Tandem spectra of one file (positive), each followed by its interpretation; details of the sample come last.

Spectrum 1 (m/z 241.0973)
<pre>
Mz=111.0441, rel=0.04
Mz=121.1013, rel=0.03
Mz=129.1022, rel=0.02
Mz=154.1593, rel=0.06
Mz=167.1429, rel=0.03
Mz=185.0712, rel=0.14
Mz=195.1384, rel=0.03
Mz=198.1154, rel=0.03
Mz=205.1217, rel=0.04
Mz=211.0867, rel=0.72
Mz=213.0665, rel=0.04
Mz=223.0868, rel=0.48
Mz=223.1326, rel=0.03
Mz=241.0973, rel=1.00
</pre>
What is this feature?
Likely formula C14H12N2O2 ([M+H]+, ion C14H13N2O2+). Eluted at 3.4 min.
Candidates for C14H12N2O2 [M+H]+, with the chance of each: 3-hydroxy-1-(9H-pyrido[3,4-b]indol-1-yl)propan-1-one, O=C(CCO)c1nccc2c1[nH]c1ccccc12 (in silico): 0.21; not listed: 0.79

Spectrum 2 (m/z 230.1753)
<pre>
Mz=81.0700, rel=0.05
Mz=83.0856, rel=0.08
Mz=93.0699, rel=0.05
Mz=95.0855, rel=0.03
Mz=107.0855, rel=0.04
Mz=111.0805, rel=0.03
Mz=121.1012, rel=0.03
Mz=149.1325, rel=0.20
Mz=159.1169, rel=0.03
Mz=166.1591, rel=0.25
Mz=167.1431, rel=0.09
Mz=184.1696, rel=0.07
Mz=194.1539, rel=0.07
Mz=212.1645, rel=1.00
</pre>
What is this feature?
Likely formula C12H23NO3 ([M+H]+, ion C12H24NO3+). Eluted at 3.4 min.
Candidates for C12H23NO3 [M+H]+, with the chance of each: 12-amino-12-oxododecanoic acid, NC(=O)CCCCCCCCCCC(=O)O (in silico): 0.21; not listed: 0.79

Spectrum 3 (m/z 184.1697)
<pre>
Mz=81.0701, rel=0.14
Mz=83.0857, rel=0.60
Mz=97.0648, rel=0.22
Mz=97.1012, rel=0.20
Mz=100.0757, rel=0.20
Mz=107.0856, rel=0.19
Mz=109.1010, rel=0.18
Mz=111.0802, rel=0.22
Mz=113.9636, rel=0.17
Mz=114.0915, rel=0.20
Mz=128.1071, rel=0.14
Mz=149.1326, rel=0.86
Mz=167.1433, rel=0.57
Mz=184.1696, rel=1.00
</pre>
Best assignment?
The ion is C11H22NO+. Eluted at 3.4 min.
Candidates for C11H23NO2 [M+H-H2O]+, with the chance of each: 3-hydroxyundecanamide, CCCCCCCCC(O)CC(N)=O: 0.05; not listed: 0.95

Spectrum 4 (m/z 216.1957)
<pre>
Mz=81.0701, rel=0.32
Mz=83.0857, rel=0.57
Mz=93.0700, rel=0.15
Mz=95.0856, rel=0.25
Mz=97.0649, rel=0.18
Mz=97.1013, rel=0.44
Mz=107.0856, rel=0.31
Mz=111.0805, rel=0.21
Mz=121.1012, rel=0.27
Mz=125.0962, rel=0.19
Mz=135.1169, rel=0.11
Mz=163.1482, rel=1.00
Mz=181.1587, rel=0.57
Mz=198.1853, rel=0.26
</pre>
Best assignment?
The ion is C12H26NO2+. Eluted at 3.4 min.

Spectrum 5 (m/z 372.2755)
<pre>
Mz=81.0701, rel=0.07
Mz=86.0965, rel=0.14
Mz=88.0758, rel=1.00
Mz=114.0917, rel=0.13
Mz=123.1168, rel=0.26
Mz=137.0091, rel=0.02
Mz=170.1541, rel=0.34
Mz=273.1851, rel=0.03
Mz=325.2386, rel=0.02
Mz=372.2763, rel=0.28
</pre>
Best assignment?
Likely formula C20H37NO5 ([M+H]+, ion C20H38NO5+). Class: Fatty Acyls. Eluted at 3.4 min.

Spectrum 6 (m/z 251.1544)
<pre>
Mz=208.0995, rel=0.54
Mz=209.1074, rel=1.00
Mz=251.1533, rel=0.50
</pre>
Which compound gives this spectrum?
Likely formula C17H18N2 ([M+H]+, ion C17H19N2+). Eluted at 3.4 min.

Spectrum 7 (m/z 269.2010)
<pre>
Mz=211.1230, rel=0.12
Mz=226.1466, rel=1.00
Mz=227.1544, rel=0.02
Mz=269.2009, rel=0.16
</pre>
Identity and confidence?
Likely formula C18H24N2 ([M+H]+, ion C18H25N2+). Eluted at 3.5 min.
Candidates for C18H24N2 [M+H]+, with the chance of each: 4-N-phenyl-1-N,4-N-di(propan-2-yl)benzene-1,4-diamine, CC(C)Nc1ccc(N(c2ccccc2)C(C)C)cc1: 0.20; N-propan-2-yl-4-[4-(propan-2-ylamino)phenyl]aniline, CC(C)Nc1ccc(-c2ccc(NC(C)C)cc2)cc1: 0.03; not listed: 0.77

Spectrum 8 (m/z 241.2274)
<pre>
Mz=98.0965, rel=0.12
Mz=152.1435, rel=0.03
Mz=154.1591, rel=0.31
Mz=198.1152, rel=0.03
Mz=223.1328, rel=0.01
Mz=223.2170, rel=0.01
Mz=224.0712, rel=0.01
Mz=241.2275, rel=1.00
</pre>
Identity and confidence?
Likely formula C14H28N2O ([M+H]+, ion C14H29N2O+). Eluted at 3.5 min.
Candidates for C14H28N2O [M+H]+, with the chance of each: 4-[(1-butylpiperidin-4-yl)methyl]morpholine, CCCCN1CCC(CN2CCOCC2)CC1: 0.08; 4-[[1-(2-methylpropyl)piperidin-4-yl]methyl]morpholine, CC(C)CN1CCC(CN2CCOCC2)CC1: 0.04; not listed: 0.88

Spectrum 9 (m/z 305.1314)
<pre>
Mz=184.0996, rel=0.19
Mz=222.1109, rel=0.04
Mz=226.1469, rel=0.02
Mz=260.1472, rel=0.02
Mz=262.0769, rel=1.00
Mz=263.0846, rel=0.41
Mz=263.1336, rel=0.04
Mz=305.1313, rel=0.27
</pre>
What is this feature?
Likely formula C16H20N2O2S ([M+H]+, ion C16H21N2O2S+). Eluted at 3.5 min.

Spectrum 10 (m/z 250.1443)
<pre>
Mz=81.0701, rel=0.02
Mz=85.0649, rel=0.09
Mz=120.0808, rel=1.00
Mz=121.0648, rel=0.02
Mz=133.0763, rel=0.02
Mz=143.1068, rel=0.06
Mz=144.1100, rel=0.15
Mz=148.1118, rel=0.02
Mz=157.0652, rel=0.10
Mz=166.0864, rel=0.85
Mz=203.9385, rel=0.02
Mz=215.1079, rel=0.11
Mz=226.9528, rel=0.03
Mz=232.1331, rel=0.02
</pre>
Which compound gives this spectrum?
The ion is C14H20NO3+. Class: Carboxylic acids and derivatives. Eluted at 3.5 min.

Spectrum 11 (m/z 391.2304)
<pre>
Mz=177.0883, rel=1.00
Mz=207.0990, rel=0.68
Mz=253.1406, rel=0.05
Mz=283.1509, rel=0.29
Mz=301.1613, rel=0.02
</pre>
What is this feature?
[M+H]+, C15H30N6O6, O(C)CN(COC)c1nc(N(COC)COC)nc(N(COC)COC)n1, Hexa(methoxymethyl)melamine [level 2] Isomers are not excluded. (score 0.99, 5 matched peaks). Eluted at 3.5 min.

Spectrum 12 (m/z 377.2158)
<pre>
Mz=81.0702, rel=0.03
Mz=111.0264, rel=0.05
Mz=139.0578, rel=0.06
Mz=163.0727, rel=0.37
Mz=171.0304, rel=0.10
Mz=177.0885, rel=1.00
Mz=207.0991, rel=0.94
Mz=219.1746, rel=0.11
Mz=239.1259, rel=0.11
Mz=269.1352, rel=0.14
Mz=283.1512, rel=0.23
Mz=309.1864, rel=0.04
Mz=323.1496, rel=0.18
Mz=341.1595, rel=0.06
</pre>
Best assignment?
[M+H]+ of C14H28N6O6; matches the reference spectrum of COCN(CO)c1nc(N(COC)COC)nc(N(COC)COC)n1. Stereochemistry is not determined. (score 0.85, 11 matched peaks). Eluted at 3.5 min.

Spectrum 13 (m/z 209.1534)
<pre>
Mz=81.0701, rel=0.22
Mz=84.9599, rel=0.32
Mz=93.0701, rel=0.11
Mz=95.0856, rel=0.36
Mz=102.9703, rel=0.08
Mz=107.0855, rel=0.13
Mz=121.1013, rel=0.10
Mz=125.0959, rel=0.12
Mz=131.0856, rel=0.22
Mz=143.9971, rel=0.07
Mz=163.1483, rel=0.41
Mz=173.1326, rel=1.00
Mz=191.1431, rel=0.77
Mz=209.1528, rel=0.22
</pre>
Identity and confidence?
The ion is C13H21O2+. Eluted at 3.5 min.

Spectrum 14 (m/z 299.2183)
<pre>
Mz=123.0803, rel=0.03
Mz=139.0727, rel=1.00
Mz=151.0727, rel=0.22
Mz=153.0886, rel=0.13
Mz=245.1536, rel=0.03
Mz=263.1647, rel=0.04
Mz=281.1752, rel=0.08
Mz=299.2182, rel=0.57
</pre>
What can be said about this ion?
Likely formula C13H26N6O2 ([M+H]+, ion C13H27N6O2+). Class: Triazines. Eluted at 3.6 min.
Candidates for C13H26N6O2 [M+H]+, with the chance of each: 2-N,4-N-bis(butoxymethyl)-1,3,5-triazine-2,4,6-triamine, CCCCOCNc1nc(N)nc(NCOCCCC)n1: 0.42; 2-N,2-N-bis(butoxymethyl)-1,3,5-triazine-2,4,6-triamine, CCCCOCN(COCCCC)c1nc(N)nc(N)n1: 0.22; not listed: 0.36

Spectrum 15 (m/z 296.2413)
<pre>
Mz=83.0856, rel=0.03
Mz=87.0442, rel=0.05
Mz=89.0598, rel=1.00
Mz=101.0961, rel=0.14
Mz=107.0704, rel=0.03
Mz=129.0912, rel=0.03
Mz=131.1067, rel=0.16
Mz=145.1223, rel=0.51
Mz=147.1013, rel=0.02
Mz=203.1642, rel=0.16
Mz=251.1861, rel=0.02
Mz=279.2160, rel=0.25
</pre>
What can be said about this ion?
Likely formula C14H30O5 ([M+NH4]+, ion C14H34NO5+). Class: Organooxygen compounds. Eluted at 3.6 min.

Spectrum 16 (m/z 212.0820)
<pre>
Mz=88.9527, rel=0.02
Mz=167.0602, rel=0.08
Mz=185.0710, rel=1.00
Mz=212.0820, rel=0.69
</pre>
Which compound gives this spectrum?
Likely formula C12H9N3O ([M+H]+, ion C12H10N3O+). Eluted at 3.6 min.
Candidates for C12H9N3O [M+H]+, with the chance of each: 9H-Pyrido[3,4-b]indole-1-carboxamide, NC(=O)c1nccc2c1[nH]c1ccccc12: 0.25; 9H-pyrido[3,4-b]indole-3-carboxamide, NC(=O)c1cc2c(cn1)[nH]c1ccccc12: 0.12; not listed: 0.63

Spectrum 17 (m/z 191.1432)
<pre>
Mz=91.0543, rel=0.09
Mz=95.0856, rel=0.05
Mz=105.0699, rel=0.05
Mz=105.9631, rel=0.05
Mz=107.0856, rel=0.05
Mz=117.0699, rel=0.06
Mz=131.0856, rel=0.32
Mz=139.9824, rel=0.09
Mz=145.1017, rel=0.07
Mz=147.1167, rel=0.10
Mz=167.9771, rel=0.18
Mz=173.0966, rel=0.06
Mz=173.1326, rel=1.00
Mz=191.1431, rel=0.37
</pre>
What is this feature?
The ion is C13H19O+. Eluted at 3.7 min.

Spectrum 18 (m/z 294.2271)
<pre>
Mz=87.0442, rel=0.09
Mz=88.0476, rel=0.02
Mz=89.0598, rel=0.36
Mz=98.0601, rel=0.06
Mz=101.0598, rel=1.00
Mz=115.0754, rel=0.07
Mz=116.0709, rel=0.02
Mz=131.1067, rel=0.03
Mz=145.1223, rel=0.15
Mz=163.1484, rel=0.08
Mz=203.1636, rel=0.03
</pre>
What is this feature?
The ion is C14H32NO5+. Eluted at 3.7 min.

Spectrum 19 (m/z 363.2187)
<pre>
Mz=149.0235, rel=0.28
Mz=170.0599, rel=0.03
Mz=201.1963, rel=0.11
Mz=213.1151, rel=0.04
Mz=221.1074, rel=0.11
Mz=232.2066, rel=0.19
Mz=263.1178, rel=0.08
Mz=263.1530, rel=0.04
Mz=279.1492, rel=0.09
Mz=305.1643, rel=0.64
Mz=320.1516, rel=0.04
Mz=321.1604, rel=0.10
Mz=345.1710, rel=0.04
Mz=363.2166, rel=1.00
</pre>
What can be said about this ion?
No annotation. Eluted at 3.7 min.

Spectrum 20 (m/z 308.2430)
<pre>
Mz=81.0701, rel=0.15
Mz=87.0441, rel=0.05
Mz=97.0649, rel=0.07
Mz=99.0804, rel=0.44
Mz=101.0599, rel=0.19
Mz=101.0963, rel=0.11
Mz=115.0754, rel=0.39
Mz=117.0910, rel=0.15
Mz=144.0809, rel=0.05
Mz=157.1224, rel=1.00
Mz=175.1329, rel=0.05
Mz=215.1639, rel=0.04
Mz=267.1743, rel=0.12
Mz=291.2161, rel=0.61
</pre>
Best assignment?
Likely formula C15H30O5 ([M+NH4]+, ion C15H34NO5+). Eluted at 3.7 min.

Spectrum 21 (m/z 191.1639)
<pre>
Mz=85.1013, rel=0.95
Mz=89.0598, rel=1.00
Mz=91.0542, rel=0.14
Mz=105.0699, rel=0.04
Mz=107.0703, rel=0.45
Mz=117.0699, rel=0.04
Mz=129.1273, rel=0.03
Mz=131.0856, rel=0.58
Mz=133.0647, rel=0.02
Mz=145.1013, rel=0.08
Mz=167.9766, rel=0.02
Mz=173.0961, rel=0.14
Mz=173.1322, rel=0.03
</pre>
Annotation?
Likely formula C10H22O3 ([M+H]+, ion C10H23O3+). Eluted at 3.7 min.
Candidates for C10H22O3 [M+H]+, with the chance of each: 2-[2-(4-methylpentoxy)ethoxy]ethanol, CC(C)CCCOCCOCCO: 0.07; 2-[2-(Hexyloxy)ethoxy]ethanol, CCCCCCOCCOCCO: 0.06; not listed: 0.87

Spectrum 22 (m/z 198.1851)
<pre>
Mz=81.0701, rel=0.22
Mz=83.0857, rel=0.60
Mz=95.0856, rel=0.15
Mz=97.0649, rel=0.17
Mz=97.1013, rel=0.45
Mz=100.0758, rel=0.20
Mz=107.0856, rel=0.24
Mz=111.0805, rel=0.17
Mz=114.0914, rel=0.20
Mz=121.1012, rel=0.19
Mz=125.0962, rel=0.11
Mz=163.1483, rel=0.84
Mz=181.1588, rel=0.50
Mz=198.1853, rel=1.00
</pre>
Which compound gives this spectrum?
The ion is C12H24NO+. Eluted at 3.7 min.

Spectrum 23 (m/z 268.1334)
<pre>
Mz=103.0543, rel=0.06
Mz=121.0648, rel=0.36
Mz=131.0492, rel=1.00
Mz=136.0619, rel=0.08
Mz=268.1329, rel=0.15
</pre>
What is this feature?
The ion is C17H18NO2+. Class: Cinnamic acids and derivatives. Eluted at 3.8 min.

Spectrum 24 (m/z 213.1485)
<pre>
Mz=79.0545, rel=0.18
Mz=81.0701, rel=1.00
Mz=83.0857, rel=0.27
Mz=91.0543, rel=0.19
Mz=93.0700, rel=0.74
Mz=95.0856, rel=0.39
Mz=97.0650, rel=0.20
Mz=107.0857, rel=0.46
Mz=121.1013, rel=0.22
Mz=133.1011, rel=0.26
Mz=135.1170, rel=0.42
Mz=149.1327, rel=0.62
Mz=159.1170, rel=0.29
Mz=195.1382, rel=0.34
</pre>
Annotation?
The ion is C12H21O3+. Eluted at 3.8 min.

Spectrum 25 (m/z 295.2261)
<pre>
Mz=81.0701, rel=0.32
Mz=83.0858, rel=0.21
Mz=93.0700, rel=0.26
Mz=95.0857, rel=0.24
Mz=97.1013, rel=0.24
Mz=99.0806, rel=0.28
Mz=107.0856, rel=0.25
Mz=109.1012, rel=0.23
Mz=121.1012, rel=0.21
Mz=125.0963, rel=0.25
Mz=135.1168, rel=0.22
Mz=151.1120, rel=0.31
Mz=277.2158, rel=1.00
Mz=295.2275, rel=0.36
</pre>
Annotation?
The ion is C18H31O3+. Eluted at 3.8 min.

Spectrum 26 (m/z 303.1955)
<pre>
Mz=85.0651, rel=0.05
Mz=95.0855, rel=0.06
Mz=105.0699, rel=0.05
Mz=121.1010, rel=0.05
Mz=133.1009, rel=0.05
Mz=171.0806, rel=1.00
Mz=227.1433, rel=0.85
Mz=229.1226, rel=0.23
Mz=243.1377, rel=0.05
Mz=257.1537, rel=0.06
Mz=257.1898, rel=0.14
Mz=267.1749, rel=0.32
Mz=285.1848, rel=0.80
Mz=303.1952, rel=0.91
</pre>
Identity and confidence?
The ion is C19H27O3+. Eluted at 3.8 min.

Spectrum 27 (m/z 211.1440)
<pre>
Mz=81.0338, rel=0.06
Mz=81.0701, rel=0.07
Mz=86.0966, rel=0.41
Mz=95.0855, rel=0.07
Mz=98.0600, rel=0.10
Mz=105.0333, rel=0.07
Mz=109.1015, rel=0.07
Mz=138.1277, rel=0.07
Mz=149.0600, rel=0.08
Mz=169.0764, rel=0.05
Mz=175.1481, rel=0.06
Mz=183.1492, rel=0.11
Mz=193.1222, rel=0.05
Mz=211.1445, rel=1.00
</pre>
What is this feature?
Likely formula C11H18N2O2 ([M+H]+, ion C11H19N2O2+). Eluted at 3.8 min.
Candidates for C11H18N2O2 [M+H]+, with the chance of each: Cyclo(proline-leucine), CC(C)CC1NC(=O)C2CCCN2C1=O: 0.44; not listed: 0.56

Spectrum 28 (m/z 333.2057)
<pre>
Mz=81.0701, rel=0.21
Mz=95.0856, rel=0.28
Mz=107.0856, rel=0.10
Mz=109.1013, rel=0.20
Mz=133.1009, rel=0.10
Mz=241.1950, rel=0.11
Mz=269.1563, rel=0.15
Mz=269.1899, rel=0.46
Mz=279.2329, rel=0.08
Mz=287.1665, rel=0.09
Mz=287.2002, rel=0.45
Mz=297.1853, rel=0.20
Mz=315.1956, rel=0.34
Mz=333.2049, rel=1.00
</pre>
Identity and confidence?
The ion is C20H29O4+. Eluted at 3.9 min.

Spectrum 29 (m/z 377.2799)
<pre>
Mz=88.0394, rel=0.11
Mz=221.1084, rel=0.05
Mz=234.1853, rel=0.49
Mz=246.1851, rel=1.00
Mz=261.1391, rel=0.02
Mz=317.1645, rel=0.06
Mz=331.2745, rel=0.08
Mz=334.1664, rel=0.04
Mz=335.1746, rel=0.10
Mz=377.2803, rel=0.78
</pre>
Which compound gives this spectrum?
Likely formula C22H36N2O3 ([M+H]+, ion C22H37N2O3+). Class: Carboxylic acids and derivatives. Eluted at 3.9 min.

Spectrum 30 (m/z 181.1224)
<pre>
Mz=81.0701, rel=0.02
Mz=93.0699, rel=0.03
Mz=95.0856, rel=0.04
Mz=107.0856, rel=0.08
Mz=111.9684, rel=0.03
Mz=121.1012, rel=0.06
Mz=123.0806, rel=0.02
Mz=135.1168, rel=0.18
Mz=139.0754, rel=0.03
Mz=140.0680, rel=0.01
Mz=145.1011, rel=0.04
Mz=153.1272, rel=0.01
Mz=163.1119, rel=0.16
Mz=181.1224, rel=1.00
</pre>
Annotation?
Dihydroactinidiolide, C11H16O2, [M+H]+, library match (level 2). SMILES CC1(C)CCCC2(C)OC(=O)C=C12. Belongs to Benzofurans. Eluted at 3.9 min.

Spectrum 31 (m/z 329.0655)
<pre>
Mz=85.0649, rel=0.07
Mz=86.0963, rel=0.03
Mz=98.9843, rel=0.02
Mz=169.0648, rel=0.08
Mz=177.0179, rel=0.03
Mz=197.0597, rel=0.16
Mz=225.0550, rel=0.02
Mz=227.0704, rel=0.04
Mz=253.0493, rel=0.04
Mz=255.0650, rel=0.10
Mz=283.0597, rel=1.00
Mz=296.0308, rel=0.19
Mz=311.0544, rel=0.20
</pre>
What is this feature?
Likely formula C17H12O7 ([M+H]+, ion C17H13O7+). Eluted at 3.9 min.

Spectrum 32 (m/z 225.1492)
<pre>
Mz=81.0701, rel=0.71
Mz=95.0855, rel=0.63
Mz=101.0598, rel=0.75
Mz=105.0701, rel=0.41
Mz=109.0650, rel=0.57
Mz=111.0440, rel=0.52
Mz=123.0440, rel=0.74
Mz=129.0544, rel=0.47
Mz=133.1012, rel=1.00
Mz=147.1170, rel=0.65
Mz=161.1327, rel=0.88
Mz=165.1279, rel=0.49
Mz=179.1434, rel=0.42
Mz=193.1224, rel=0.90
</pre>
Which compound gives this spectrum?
The ion is C13H21O3+. Eluted at 3.9 min.

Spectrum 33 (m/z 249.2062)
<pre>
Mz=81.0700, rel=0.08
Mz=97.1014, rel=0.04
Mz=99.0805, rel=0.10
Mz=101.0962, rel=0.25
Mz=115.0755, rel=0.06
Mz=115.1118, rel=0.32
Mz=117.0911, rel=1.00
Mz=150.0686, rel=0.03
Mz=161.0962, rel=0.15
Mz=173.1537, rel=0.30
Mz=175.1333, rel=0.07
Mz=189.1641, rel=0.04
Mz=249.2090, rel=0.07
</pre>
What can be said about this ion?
Likely formula C13H28O4 ([M+H]+, ion C13H29O4+). Eluted at 3.9 min.

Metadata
Organism: Amycolatopsis
MS platform: Q-Exactive
Preparation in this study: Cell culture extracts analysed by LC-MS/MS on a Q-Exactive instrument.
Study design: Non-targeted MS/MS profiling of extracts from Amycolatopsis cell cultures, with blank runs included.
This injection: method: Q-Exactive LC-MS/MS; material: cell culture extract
Data set: Amycolatopsis Extracts
Repository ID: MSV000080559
